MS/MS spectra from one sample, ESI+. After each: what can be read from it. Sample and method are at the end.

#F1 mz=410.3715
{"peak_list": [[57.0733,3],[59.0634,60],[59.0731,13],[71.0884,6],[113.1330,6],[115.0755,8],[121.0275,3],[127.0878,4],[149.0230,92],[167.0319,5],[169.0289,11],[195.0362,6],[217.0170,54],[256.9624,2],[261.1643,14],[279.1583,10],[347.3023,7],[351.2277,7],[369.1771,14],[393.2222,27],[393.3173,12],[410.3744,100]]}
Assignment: Unassigned. RT = 1.6 min

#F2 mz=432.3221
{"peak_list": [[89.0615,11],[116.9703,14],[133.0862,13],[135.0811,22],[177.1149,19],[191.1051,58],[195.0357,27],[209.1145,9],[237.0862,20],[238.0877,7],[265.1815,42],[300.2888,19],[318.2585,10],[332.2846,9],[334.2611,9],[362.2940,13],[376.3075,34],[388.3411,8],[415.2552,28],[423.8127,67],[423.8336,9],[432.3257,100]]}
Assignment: No confident match or formula. RT = 1.0 min

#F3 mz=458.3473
{"peak_list": [[71.0884,3],[89.0621,5],[121.0655,10,"C8H9O+"],[133.0860,9],[147.0789,2],[165.0918,11,"C10H13O2+"],[177.1120,3],[209.1183,5,"C12H17O3+"],[227.1300,3],[247.2059,7,"C17H27O+"],[271.1541,2],[291.2324,8],[315.1805,63,"C16H27O6+ (C9H21N lost)"],[441.3214,100,"C25H45O6+ (NH3 lost)"],[458.3479,99,"C25H48NO6+ (precursor)"]]}
Assignment: Likely formula C25H44O6 ([M+NH4]+, ion C25H48NO6+). Class: Benzene and substituted derivatives. RT = 1.5 min.
Ranked candidates for C25H44O6 [M+NH4]+: 0.50 CCCCCCC(C)(C)c1ccc(OCCOCCOCCOCCOCCO)cc1; 0.06 CCCCCCCCCc1ccc(OCCOCCOCCOCCOCCO)cc1; 0.04 CCC(C)CCC(CC)c1ccc(OCCOCCOCCOCCOCCO)cc1; 0.04 CCCCCC(C)(CC)c1ccc(OCCOCCOCCOCCOCCO)cc1; 0.36 other

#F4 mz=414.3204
{"peak_list": [[71.0884,5],[85.1041,3],[89.0606,6],[93.0705,2],[121.0648,20,"C8H9O+"],[133.0859,7],[147.0806,3],[165.0906,15,"C10H13O2+"],[177.1111,4],[183.1020,3],[209.1166,7,"C12H17O3+"],[247.2062,6],[270.3186,3],[271.1534,99,"C14H23O5+ (C9H21N lost)"],[291.2317,5],[396.0414,2],[397.2939,100,"C23H41O5+ (NH3 lost)"],[414.3200,70,"C23H44NO5+ (precursor)"]]}
Assignment: The ion is C23H44NO5+. RT = 1.5 min

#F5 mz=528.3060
{"peak_list": [[59.0640,4],[120.9656,6],[164.0074,9],[339.2903,8,"C21H39O3+ (C6H8NO4P lost)"],[365.2701,21,"C22H37O4+ (C5H10NO3P lost)"],[387.2482,5],[387.2901,100,"C25H39O3+ (C2H8NO4P lost)"],[419.3569,3],[427.0105,3],[439.2212,10],[468.1913,4],[475.2812,2],[482.2689,4,"C25H41NO6P+ (C2H6O lost)"],[485.2282,33],[485.2560,3],[493.3510,8],[500.2652,2],[511.3196,11],[511.3610,3],[519.8775,6],[526.6318,3],[528.3048,49,"C27H47NO7P+ (precursor)"]]}
Assignment: Fragments are those of a lysophosphatidylethanolamine. Mass fits LPE 22:5, C27H46NO7P, as [M+H]+. RT = 1.4 min

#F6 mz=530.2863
{"peak_list": [[57.0367,2],[103.0406,8],[119.0871,3],[131.0859,2],[133.1017,4],[157.0518,3],[203.1796,7,"C15H23+"],[269.2269,4],[330.2769,5],[341.1314,2],[389.2685,99,"C24H37O4+ (C2H8NO4P lost)"],[528.6082,3],[530.2874,100,"C26H45NO8P+ (precursor)"]]}
Assignment: The ion is C26H45NO8P+. Class: Glycerophospholipids. RT = 1.5 min

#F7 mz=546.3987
{"peak_list": [[71.0880,1],[89.0614,3],[121.0651,2,"C8H9O+"],[133.0861,6],[147.0806,1],[165.0911,3,"C10H13O2+"],[177.1123,3],[184.0728,6,"C9H12O4+•"],[209.1154,2],[221.1379,1],[247.2049,5,"C17H27O+"],[291.2318,8,"C19H31O2+"],[315.1819,2],[335.2592,3],[403.2328,11,"C20H35O8+ (C9H21N lost)"],[441.3246,1],[485.3431,1],[529.3732,44,"C29H53O8+ (NH3 lost)"],[544.6682,1],[546.3994,100,"C29H56NO8+ (precursor)"]]}
Assignment: Likely formula C29H52O8 ([M+NH4]+, ion C29H56NO8+). Class: Benzene and substituted derivatives. RT = 1.3 min.
Ranked candidates for C29H52O8 [M+NH4]+: 0.31 CCCCCCC(C)(C)c1ccc(OCCOCCOCCOCCOCCOCCOCCO)cc1; 0.15 CCCCCCCCCc1ccc(OCCOCCOCCOCCOCCOCCOCCO)cc1; 0.05 CCC(C)CCC(CC)c1ccc(OCCOCCOCCOCCOCCOCCOCCO)cc1; 0.04 CC(C)CCCCCCc1ccc(OCCOCCOCCOCCOCCOCCOCCO)cc1; 0.45 other

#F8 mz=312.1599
{"peak_list": [[69.0731,4],[103.0558,2],[112.0772,12],[115.0558,7],[118.0872,2],[131.0504,7,"C9H7O+ (C10H15NO2 lost)"],[138.0918,2],[141.0705,50,"C11H9+ (C8H13NO3 lost)"],[159.0444,2],[161.0606,4,"C10H9O2+ (C9H13NO lost)"],[164.1078,4,"C10H14NO+ (C9H8O2 lost)"],[169.0652,59,"C12H9O+ (C7H13NO2 lost)"],[197.0601,19,"C13H9O2+ (C6H13NO lost)"],[199.0758,18,"C13H11O2+ (C6H11NO lost)"],[227.0706,86,"C14H11O3+ (C5H11N lost)"],[312.1606,100,"C19H22NO3+ (precursor)"]]}
Assignment: The ion is C19H22NO3+. RT = 0.7 min

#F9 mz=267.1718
{"peak_list": [[80.9759,5],[98.9852,100,"H4O4P+ (C12H24 lost)"],[155.0469,22,"C4H12O4P+ (C8H16 lost)"],[211.1094,23,"C8H20O4P+ from *OP(=O)(OCCCC)OCCCC"],[267.1723,33,"C12H28O4P+ (precursor)"]]}
Assignment: [M+H]+ of C12H27O4P: Tributyl phosphate, CCCCOP(=O)(OCCCC)OCCCC. RT = 1.1 min.
Ranked candidates for C12H27O4P [M+H]+: 0.92 Tributyl phosphate, CCCCOP(=O)(OCCCC)OCCCC; 0.08 other

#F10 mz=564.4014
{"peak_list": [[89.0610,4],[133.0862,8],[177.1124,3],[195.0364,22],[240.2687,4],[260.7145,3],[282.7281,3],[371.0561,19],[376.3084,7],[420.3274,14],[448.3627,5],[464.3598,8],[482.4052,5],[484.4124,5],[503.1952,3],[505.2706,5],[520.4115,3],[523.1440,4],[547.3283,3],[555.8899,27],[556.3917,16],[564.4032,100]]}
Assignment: No annotation. RT = 1.1 min

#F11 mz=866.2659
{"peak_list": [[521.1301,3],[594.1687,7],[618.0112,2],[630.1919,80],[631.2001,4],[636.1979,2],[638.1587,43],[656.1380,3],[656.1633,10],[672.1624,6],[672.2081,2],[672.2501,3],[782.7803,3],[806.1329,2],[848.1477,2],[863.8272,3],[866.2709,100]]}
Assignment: No confident match or formula. RT = 1.4 min

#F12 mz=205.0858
{"peak_list": [[65.0409,6],[65.0509,3],[95.0863,10],[103.0029,4],[121.0258,8],[122.1006,3],[145.0049,6],[145.0180,6],[146.0600,3],[149.0232,100,"C8H5O3+ (C4H8 lost)"],[162.1277,11],[163.9701,11],[169.9670,6],[174.1245,6],[188.1020,13],[205.0826,3]]}
Assignment: The ion is C12H13O3+. RT = 1.1 min

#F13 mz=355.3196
{"peak_list": [[59.0625,8],[81.0737,6],[83.0838,6],[95.0852,7,"C7H11+"],[97.1014,9,"C7H13+"],[111.1196,7],[121.1025,7,"C9H13+"],[123.1179,6,"C9H15+"],[137.1347,6],[175.0175,5],[205.1931,8],[207.1680,7],[212.1230,5],[281.2473,6,"C18H33O2+ (C4H10O lost)"],[295.1967,11],[299.1443,7],[301.2893,21,"C22H37+ (3 H2O lost)"],[309.3175,6,"C21H41O+ (CH2O2 lost)"],[319.2951,6],[337.1942,7],[337.2798,7],[337.3100,100,"C22H41O2+ (H2O lost)"]]}
Assignment: The ion is C22H43O3+. RT = 1.2 min.
Ranked candidates for C22H42O3 [M+H]+: 0.09 3-hexyl-4-[(2R)-2-hydroxytridecyl]oxetan-2-one, CCCCCCCCCCCC(O)CC1OC(=O)C1CCCCCC; 0.04 3-hexyl-4-hydroxy-6-undecyloxan-2-one, CCCCCCCCCCCC1CC(O)C(CCCCCC)C(=O)O1; 0.03 10-oxo-docosanoic acid, CCCCCCCCCCCCC(=O)CCCCCCCCC(=O)O; 0.84 other

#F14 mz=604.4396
{"peak_list": [[89.0609,1],[133.0845,4],[165.0885,2],[177.1115,3],[217.0176,5],[253.1431,1,"C14H21O4+"],[255.1653,1],[261.2206,1,"C18H29O+"],[305.2479,6,"C20H33O2+"],[323.2000,2,"C22H27O2+"],[331.2648,1],[349.2789,1],[411.0555,2],[441.3049,2,"C21H45O9+ (C11H17N lost)"],[441.3300,2],[447.2570,4,"C22H39O9+ (C10H23N lost)"],[519.3242,3],[524.4497,1],[543.3949,2],[587.0484,2],[587.4169,26,"C32H59O9+ (NH3 lost)"],[604.4397,100,"C32H62NO9+ (precursor)"]]}
Assignment: Likely formula C32H58O9 ([M+NH4]+, ion C32H62NO9+). RT = 1.5 min.
Ranked candidates for C32H58O9 [M+NH4]+: 0.13 CCCCCCCCCCc1ccc(OCCOCCOCCOCCOCCOCCOCCOCCO)cc1 (in silico); 0.87 other

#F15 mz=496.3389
{"peak_list": [[86.0982,1],[104.1084,8],[125.0000,2,"C2H6O4P+"],[184.0735,31,"C5H15NO4P+"],[258.1112,1],[313.2744,2,"C19H37O3+ (C5H14NO4P lost)"],[419.2572,1],[478.3293,10,"C24H49NO6P+ (H2O lost)"],[496.3405,100,"C24H51NO7P+ (precursor)"]]}
Assignment: LPC 16:0, C24H50NO7P, [M+H]+; lysophosphatidylcholine by its class-specific fragments. RT = 1.6 min

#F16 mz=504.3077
{"peak_list": [[89.0618,3],[240.1026,2],[292.2332,3],[360.2136,3],[361.2129,4],[363.2879,100,"C23H39O3+ (C2H8NO4P lost)"],[363.3221,2],[487.3525,37],[504.3121,55,"C25H47NO7P+ (precursor)"]]}
Assignment: LPE 20:3, C25H46NO7P, [M+H]+; lysophosphatidylethanolamine by its class-specific fragments. RT = 1.5 min

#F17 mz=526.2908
{"peak_list": [[59.0606,2],[119.0871,2],[131.0858,4,"C10H11+"],[133.0823,2],[133.0909,2],[171.1186,1],[177.1120,2],[181.1181,2],[221.1364,3],[227.2003,62,"C14H27O2+"],[271.2258,2],[332.3155,5],[341.2932,14],[354.2906,9],[363.2803,4],[385.2744,74,"C25H37O3+ (C2H8NO4P lost)"],[508.2605,4],[509.2990,9],[509.3683,20],[509.4004,8],[524.6510,4],[526.2919,100,"C27H45NO7P+ (precursor)"]]}
Assignment: lysophosphatidylethanolamine; LPE 22:6; C27H44NO7P; [M+H]+. RT = 1.3 min

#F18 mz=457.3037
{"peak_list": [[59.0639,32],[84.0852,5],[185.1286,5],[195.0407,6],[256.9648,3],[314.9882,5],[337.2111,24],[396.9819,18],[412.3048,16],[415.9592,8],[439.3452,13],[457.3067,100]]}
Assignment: Not annotated. RT = 1.3 min

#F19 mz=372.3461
{"peak_list": [[59.0645,6],[69.0717,6],[81.0742,8],[83.0859,7,"C6H11+"],[97.1022,9,"C7H13+"],[111.1174,6,"C8H15+"],[123.1176,6,"C9H15+"],[165.1266,6,"C11H17O+"],[196.0389,6],[221.2234,6],[283.2611,8],[299.1423,8],[301.2880,19,"C22H37+ (H9NO3 lost)"],[309.3135,6],[319.3007,27,"C22H39O+ (2 H2O + NH3 lost)"],[336.3269,43,"C22H42NO+ (2 H2O lost)"],[337.3099,49,"C22H41O2+ (H2O + NH3 lost)"],[354.3376,100,"C22H44NO2+ (H2O lost)"],[355.1129,9],[355.2049,18],[355.3247,12],[372.3482,94,"C22H46NO3+ (precursor)"]]}
Assignment: Likely formula C22H45NO3 ([M+H]+, ion C22H46NO3+). RT = 1.2 min

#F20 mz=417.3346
{"peak_list": [[97.0655,2,"C6H9O+"],[121.0678,1],[145.1013,1,"C11H13+"],[149.0966,1,"C10H13O+"],[149.1333,1,"C11H17+"],[159.1174,2,"C12H15+"],[171.1155,1],[173.1316,1,"C13H17+"],[177.1266,6,"C12H17O+"],[211.1455,1],[215.1409,1],[229.1579,1,"C16H21O+ (C11H24O2 lost)"],[253.1856,1],[269.1911,2],[271.2027,2],[297.2202,2],[299.2705,1],[363.2962,2],[381.3150,12,"C27H41O+ (2 H2O lost)"],[399.3250,23,"C27H43O2+ (H2O lost)"],[400.2775,1],[417.3361,100,"C27H45O3+ (precursor)"]]}
Assignment: Likely formula C27H44O3 ([M+H]+, ion C27H45O3+). Class: Steroids and steroid derivatives. RT = 1.2 min.
Ranked candidates for C27H44O3 [M+H]+: 0.44 7alpha,26-dihydroxycholest-4-en-3-one, CC(CO)CCCC(C)C1CCC2C3C(O)CC4=CC(=O)CCC4(C)C3CCC12C; 0.05 7alpha,24-dihydroxycholest-4-en-3-one, CC(C)C(O)CCC(C)C1CCC2C3C(O)CC4=CC(=O)CCC4(C)C3CCC12C; 0.05 Secalciferol, C=C1CCC(O)CC1=CC=C1CCCC2(C)C1CCC2C(C)CCC(O)C(C)(C)O; 0.04 epoxy-7alpha-hydroxycholesterol, CC(CCC1OC1(C)C)C1CCC2C3C(O)C=C4CC(O)CCC4(C)C3CCC12C; 0.03 CC(CO)CCCC(C)C1CCC2C3CCC4=CC(=O)CCC4(C)C3CC(O)C12C (in silico); 0.39 other

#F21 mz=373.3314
{"peak_list": [[55.0573,8],[57.0741,6],[59.0639,5],[69.0727,12],[71.0885,5],[81.0722,5],[83.0874,6],[95.0869,5],[97.1058,6],[125.1329,5,"C9H17+"],[135.1215,5],[151.1529,6],[271.9440,7],[301.2883,12,"C22H37+ (H8O4 lost)"],[319.2992,21,"C22H39O+ (3 H2O lost)"],[320.3039,10],[337.3107,100,"C22H41O2+ (2 H2O lost)"],[338.3142,9],[355.3202,13,"C22H43O3+ (H2O lost)"],[355.3404,36],[356.2453,8],[373.3258,20]]}
Assignment: Likely formula C22H44O4 ([M+H]+, ion C22H45O4+). RT = 1.2 min.
Ranked candidates for C22H44O4 [M+H]+: 0.27 11,14-dihydroxydocosanoic acid, CCCCCCCCC(O)CCC(O)CCCCCCCCCC(=O)O; 0.15 10,13-dihydroxydocosanoic acid, CCCCCCCCCC(O)CCC(O)CCCCCCCCC(=O)O; 0.09 12,15-dihydroxydocosanoic acid, CCCCCCCC(O)CCC(O)CCCCCCCCCCC(=O)O; 0.05 13,14-dihydroxy-docosanoic acid, CCCCCCCCC(O)C(O)CCCCCCCCCCCC(=O)O; 0.44 other

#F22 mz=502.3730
{"peak_list": [[71.0886,2],[89.0612,4],[121.0651,5,"C8H9O+"],[133.0861,8],[147.0797,2],[165.0912,6,"C10H13O2+"],[177.1112,4],[209.1169,3],[247.2055,6,"C17H27O+"],[253.1422,1],[271.1548,2],[291.2316,11],[315.1809,2],[335.2567,2],[359.2066,26,"C18H31O7+ (C9H21N lost)"],[461.1911,3],[485.3469,71,"C27H49O7+ (NH3 lost)"],[502.3745,100,"C27H52NO7+ (precursor)"]]}
Assignment: Likely formula C27H48O7 ([M+NH4]+, ion C27H52NO7+). Class: Benzene and substituted derivatives. RT = 1.4 min.
Ranked candidates for C27H48O7 [M+NH4]+: 0.13 CCCCCCC(C)(C)c1ccc(OCCOCCOCCOCCOCCOCCO)cc1; 0.12 CCCCCCCCCc1ccc(OCCOCCOCCOCCOCCOCCO)cc1; 0.75 other

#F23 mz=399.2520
{"peak_list": [[55.0586,1],[57.0733,2],[83.0894,1],[101.0977,4],[125.0007,1,"C2H6O4P+"],[143.0110,4,"C2H8O5P+"],[199.0720,25,"C6H16O5P+"],[225.0916,1],[243.1010,1,"C8H20O6P+ (C10H20O lost)"],[256.9645,1],[299.1609,40,"C12H28O6P+ from *OP(=O)(OCCOCCCC)OCCOCCCC"],[338.9699,1],[339.2083,2],[381.3160,1],[399.2498,100,"C18H40O7P+ (precursor)"]]}
Assignment: C18H39O7P, seen as [M+H]+. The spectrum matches Tri(butoxyethyl)phosphate, O(CCOCCCC)P(=O)(OCCOCCCC)OCCOCCCC (MSI level 2). No standard was run, so an isomer is possible. Compound class: Organic acids and derivatives > Organic phosphoric acids and derivatives. RT = 1.1 min

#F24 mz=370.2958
{"peak_list": [[57.0741,2],[71.0884,6],[85.1050,5],[89.0603,3],[121.0655,23,"C8H9O+"],[127.1473,2],[133.0870,7],[139.0733,3],[147.0791,2],[165.0901,15,"C10H13O2+"],[227.1273,100,"C12H19O4+ (C9H21N lost)"],[317.2836,2],[335.2898,11],[352.3227,2],[353.2678,10,"C21H37O4+ (NH3 lost)"],[353.3063,3],[370.2949,54,"C21H40NO4+ (precursor)"]]}
Assignment: Likely formula C21H36O4 ([M+NH4]+, ion C21H40NO4+). RT = 1.5 min.
Ranked candidates for C21H36O4 [M+NH4]+: 0.29 CCCCCCC(C)(C)c1ccc(OCCOCCOCCO)cc1; 0.71 other

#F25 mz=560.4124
{"peak_list": [[85.1028,2],[89.0596,2],[121.0657,2,"C8H9O+"],[133.0867,8],[147.0792,1],[165.0940,2],[177.1118,2],[184.0731,6,"C9H12O4+•"],[209.1178,2,"C12H17O3+"],[261.2239,3],[285.2483,2],[305.2488,8,"C20H33O2+"],[321.2039,1],[349.2783,6],[401.9881,2],[403.2341,18,"C20H35O8+ (C10H23N lost)"],[445.2263,2],[463.4070,1],[501.2420,4],[541.7084,2],[543.3918,40,"C30H55O8+ (NH3 lost)"],[560.4143,100,"C30H58NO8+ (precursor)"]]}
Assignment: Likely formula C30H54O8 ([M+NH4]+, ion C30H58NO8+). RT = 1.6 min

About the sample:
Sample origin: Homo sapiens
Material: white subcutaneous adipose tissue
Method: QTOF positive mode
Data set: Metabolomics Workbench ST000662 - GNPS - Lipidomics of hormone-sensitive lipase variants
Repository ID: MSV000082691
